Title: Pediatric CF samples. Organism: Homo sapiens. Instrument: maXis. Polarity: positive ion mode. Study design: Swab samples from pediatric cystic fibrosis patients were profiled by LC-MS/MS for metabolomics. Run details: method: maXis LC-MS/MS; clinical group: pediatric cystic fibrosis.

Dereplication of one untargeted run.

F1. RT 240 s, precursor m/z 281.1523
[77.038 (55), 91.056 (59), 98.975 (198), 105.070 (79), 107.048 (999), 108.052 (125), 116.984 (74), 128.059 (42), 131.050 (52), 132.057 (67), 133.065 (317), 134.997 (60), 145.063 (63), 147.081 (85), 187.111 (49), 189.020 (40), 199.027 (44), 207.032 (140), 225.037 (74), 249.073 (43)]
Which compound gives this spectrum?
Composition C19H21O2+; not identified further.
Annotated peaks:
  77.038: C6H5+
  105.070: C8H9+
  107.048: C7H7O+
  133.065: C9H9O+
  147.081: C10H11O+
  187.111: C13H15O+ (loss of C6H6O)
Ranked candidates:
  4-[7-(4-hydroxyphenyl)hepta-1,6-dienyl]phenol, Oc1ccc(C=CCCCC=Cc2ccc(O)cc2)cc1 as [M+H]+ (7%)
  1,7-bis(4-hydroxyphenyl)-(6E)-6-hepten-3-ol, Oc1ccc(C=CCCC(O)CCc2ccc(O)cc2)cc1 as [M+H-H2O]+ (5%)
  something else (88%)

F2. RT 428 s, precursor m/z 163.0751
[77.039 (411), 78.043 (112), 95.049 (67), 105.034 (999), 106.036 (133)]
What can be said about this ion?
Composition C10H11O2+; not identified further.
Annotated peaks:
  77.039: C6H5+ (loss of C4H6O2)
  95.049: C6H7O+ (loss of C4H4O)
  105.034: C7H5O+ (loss of C3H6O)
Ranked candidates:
  Allyl benzoate, C=CCOC(=O)c1ccccc1 as [M+H]+ (20%)
  Benzoylacetone, CC(=O)CC(=O)c1ccccc1 as [M+H]+ (11%)
  3-hydroxypropyl benzoate, O=C(OCCCO)c1ccccc1 as [M+H-H2O]+ (6%)
  something else (63%)

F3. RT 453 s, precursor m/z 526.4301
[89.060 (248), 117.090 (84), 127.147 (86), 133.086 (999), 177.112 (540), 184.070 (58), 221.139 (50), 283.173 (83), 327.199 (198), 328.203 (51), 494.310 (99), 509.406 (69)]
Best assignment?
Likely formula C27H56O8 ([M+NH4]+, ion C27H60NO8+).
Annotated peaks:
  117.090: C6H13O2+
  127.147: C9H19+
  283.173: C12H27O7+
  327.199: C14H31O8+
  509.406: C27H57O8+ (loss of NH3)
Ranked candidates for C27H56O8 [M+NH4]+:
  CCCCCCCCCCCCCOCCOCCOCCOCCOCCOCCOCCO (17%)
  CCCCCCCCCCCC(C)OCCOCCOCCOCCOCCOCCOCCO (in silico) (9%)
  something else (74%)

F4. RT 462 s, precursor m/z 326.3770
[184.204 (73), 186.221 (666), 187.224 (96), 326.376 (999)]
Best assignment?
Didecyl-dimethylammonium, CCCCCCCCCC[N+](C)(C)CCCCCCCCCC or a close isomer (C22H48N, [M]+).
Annotated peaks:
  186.221: C12H28N+
  326.376: precursor
Ranked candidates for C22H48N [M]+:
  Didecyl-dimethylammonium, CCCCCCCCCC[N+](C)(C)CCCCCCCCCC (96%)
  something else (4%)

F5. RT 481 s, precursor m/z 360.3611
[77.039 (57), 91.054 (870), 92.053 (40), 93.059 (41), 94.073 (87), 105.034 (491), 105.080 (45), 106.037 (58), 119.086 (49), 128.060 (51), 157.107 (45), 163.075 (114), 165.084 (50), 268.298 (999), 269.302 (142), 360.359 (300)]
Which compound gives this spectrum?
Cetalkonium, CCCCCCCCCCCCCCCC[N+](C)(C)Cc1ccccc1 or a close isomer (C25H46N, [M]+). Likely class: Benzene and substituted derivatives.
Annotated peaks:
  91.054: C7H7+
  119.086: C9H11+
  268.298: C18H38N+ (loss of C7H8)
  360.359: precursor
Ranked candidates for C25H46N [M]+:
  Cetalkonium, CCCCCCCCCCCCCCCC[N+](C)(C)Cc1ccccc1 (92%)
  something else (8%)

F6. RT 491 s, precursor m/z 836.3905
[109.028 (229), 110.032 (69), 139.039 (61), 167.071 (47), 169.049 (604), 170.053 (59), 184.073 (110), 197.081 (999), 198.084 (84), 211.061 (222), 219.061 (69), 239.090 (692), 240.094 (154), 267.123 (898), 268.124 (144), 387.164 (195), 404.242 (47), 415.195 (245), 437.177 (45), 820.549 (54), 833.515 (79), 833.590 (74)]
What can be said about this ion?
Composition C38H62NO19+; not identified further.
Annotated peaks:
  109.028: C6H5O2+
  139.039: C7H7O3+
  167.071: C9H11O3+
  169.049: C8H9O4+
  184.073: C9H12O4+•
  197.081: C10H13O4+
  211.061: C13H9NO2+•
  239.090: C12H15O5+
  267.123: C14H19O5+
  387.164: C18H27O9+
  404.242: C23H34NO5+
  415.195: C20H31O9+

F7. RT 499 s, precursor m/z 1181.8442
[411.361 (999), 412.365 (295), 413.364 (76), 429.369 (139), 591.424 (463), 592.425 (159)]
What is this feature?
Composition C70H117O14+; not identified further.
Annotated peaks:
  411.361: C29H47O+
  429.369: C29H49O2+
Ranked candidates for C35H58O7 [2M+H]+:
  CCC(CCC(C)C1CCC2C3C(=O)C=C4CC(OC5OC(CO)C(O)C(O)C5O)CCC4(C)C3CCC12C)C(C)C (30%)
  something else (70%)

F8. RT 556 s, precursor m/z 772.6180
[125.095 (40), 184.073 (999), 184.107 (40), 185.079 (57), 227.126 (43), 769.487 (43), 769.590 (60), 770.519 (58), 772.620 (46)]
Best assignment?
Level 3: PC O-36:2 | C44H86NO7P | [M+H]+.
Annotated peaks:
  125.095: C8H13O+
  184.073: C5H15NO4P+
  772.620: precursor

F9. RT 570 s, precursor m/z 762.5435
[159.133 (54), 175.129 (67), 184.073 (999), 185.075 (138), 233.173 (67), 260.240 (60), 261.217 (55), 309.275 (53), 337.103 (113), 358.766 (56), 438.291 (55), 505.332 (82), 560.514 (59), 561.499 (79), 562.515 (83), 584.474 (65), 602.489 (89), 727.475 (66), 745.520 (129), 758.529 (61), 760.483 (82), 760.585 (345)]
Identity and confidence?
[M+H]+ of PC O-36:7, C44H76NO7P (rule-based lipid annotation).
Annotated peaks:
  184.073: C5H15NO4P+
  233.173: C12H25O4+
  560.514: C33H71NO3P+
  562.515: C36H68NO3+

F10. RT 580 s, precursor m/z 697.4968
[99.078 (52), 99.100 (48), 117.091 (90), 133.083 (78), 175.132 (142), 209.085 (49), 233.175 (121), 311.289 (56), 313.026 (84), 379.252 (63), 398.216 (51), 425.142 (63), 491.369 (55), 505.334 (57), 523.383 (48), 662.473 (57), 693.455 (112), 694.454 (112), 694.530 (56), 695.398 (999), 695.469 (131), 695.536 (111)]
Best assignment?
No confident match or formula.

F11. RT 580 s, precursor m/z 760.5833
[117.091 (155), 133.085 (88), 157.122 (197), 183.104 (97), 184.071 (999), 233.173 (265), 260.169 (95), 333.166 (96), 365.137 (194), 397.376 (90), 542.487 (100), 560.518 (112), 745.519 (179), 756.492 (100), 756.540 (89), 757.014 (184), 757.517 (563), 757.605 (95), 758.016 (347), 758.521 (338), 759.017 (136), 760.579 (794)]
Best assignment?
Fragments are those of a phosphatidylcholine. Mass fits PC 34:1, C42H82NO8P, as [M+H]+.
Annotated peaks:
  117.091: C6H13O2+
  157.122: C9H17O2+
  233.173: C12H25O4+
  333.166: C12H30O8P+
  760.579: precursor

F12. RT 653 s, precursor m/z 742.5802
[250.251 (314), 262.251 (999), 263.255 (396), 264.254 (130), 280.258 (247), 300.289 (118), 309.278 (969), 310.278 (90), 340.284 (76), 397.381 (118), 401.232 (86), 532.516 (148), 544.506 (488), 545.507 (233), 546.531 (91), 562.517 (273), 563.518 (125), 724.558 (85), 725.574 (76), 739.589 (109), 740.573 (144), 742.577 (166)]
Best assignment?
Likely formula C42H79NO9 ([M+H]+, ion C42H80NO9+).
Annotated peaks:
  262.251: C18H32N+
  300.289: C18H38NO2+
  309.278: C20H37O2+
  340.284: C20H38NO3+
  397.381: C29H49+
  401.232: C24H33O5+
  544.506: C36H66NO2+
  562.517: C36H68NO3+
  742.577: precursor

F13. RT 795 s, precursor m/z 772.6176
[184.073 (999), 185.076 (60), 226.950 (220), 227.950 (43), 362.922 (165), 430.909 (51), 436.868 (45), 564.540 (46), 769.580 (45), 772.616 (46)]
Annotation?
ether phosphatidylcholine; PC O-36:2; C44H86NO7P; [M+H]+.
Annotated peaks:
  184.073: C5H15NO4P+
  772.616: precursor

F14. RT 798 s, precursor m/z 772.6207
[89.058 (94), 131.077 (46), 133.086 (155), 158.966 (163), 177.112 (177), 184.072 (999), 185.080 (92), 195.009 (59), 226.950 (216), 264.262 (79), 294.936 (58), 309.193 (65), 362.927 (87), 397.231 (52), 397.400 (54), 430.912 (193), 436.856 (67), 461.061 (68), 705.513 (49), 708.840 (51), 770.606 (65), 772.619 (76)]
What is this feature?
Lipid: PC O-36:2 (C44H86NO7P, [M+H]+).
Annotated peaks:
  184.072: C9H12O4+•
  185.080: C9H13O4+
  772.619: precursor
